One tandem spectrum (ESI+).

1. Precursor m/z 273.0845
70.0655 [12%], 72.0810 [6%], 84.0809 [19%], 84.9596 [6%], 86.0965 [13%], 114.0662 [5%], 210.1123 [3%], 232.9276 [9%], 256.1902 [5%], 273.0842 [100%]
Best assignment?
The ion is C12H14N2NaO4+. Another ion of the same compound would help confirm this. Confidence 0.94. Retention 1.4 min.

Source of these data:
Source: Mus musculus
Instrument: Q Exactive
Study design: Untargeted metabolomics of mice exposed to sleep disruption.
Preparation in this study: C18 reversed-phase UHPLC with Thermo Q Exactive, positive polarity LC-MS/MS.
Strain: C57BL/6N
Treatment: sleep disruption (group not specified)
Method: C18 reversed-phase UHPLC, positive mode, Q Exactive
Title: ONR MouseStudy
MassIVE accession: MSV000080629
